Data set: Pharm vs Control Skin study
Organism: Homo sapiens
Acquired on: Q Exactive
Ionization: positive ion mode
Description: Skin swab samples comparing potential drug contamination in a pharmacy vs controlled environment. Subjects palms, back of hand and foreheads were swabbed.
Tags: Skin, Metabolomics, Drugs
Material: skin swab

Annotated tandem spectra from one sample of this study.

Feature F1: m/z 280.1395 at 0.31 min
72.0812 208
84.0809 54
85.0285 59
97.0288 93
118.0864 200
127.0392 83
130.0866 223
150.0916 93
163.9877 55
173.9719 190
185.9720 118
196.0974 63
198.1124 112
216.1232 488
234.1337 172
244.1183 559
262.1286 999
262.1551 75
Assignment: C11H22NO7+; most likely C11H21NO7 as [M+H]+. No structure assigned. Class: Carboxylic acids and derivatives. Confidence 0.97.
Structure candidates for C11H21NO7 [M+H]+, most likely first: N-(1-Deoxy-1-fructosyl)valine, CC(C)C(NCC1(O)OC(CO)C(O)C1O)C(=O)O: 0.15; CC(C)C(NCC(=O)C(O)C(O)C(O)CO)C(=O)O: 0.08; N-(1-deoxy-fructopyranos-1-yl)-valine betaine, CC(C)C(NCC1(O)OCC(O)C(O)C1O)C(=O)O: 0.07; something else: 0.70
Peak assignments: 72.0812 C4H10N+; 84.0809 C5H10N+; 85.0285 C4H5O2+; 97.0288 C5H5O2+; 118.0864 C5H12NO2+; 127.0392 C6H7O3+; 130.0866 C6H12NO2+; 150.0916 C9H12NO+; 196.0974 C10H14NO3+ loss of CH8O4; 198.1124 C10H16NO3+ loss of CH6O4; 216.1232 C10H18NO4+ loss of CH2O2 + H2O; 234.1337 C10H20NO5+ loss of CH2O2; 244.1183 C11H18NO5+ loss of 2 H2O; 262.1286 C11H20NO6+ loss of H2O

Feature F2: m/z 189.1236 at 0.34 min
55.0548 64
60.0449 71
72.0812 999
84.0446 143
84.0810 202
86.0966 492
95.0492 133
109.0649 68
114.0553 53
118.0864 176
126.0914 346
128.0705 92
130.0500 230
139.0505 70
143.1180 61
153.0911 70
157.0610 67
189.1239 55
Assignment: C8H17N2O3+; most likely C8H16N2O3 as [M+H]+. No structure assigned. Confidence 0.90.
Peak assignments: 55.0548 C4H7+; 60.0449 C2H6NO+; 72.0812 C4H10N+; 84.0446 C4H6NO+; 84.0810 C5H10N+; 86.0966 C5H12N+; 95.0492 C6H7O+ loss of C2H10N2O2; 109.0649 C7H9O+ loss of CH8N2O2; 114.0553 C5H8NO2+ loss of C3H9NO; 118.0864 C5H12NO2+ loss of C3H5NO; 126.0914 C7H12NO+ loss of CH5NO2; 128.0705 C6H10NO2+ loss of C2H7NO; 130.0500 C5H8NO3+ loss of C3H9N; 143.1180 C7H15N2O+ loss of CH2O2; 189.1239 C8H17N2O3+ precursor

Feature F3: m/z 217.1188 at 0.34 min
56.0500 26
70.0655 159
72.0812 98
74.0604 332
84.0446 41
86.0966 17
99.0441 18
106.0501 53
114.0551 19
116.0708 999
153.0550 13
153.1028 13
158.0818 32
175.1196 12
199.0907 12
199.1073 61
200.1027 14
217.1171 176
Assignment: Neutral formula C9H16N2O4 ([M+H]+); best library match H-thr-pro-oh, SMILES CC(O)C(N)C(=O)N1CCCC1C(=O)O. Compound class: Organic acids and derivatives / Carboxylic acids and derivatives.
Peak assignments: 56.0500 C3H6N+; 70.0655 C4H8N+ pyrrolinium (proline/pyrrolidine immonium); 72.0812 C4H10N+; 74.0604 C3H8NO+; 84.0446 C4H6NO+; 86.0966 C5H12N+; 114.0551 C5H8NO2+ (*N1CCCC1C(=O)O); 116.0708 C5H10NO2+ (*N1CCCC1C(=O)O); 153.1028 C8H13N2O+ loss of CH2O2 + H2O; 158.0818 C7H12NO3+ loss of C2H5NO; 199.1073 C9H15N2O3+ loss of H2O; 217.1171 C9H17N2O4+ precursor
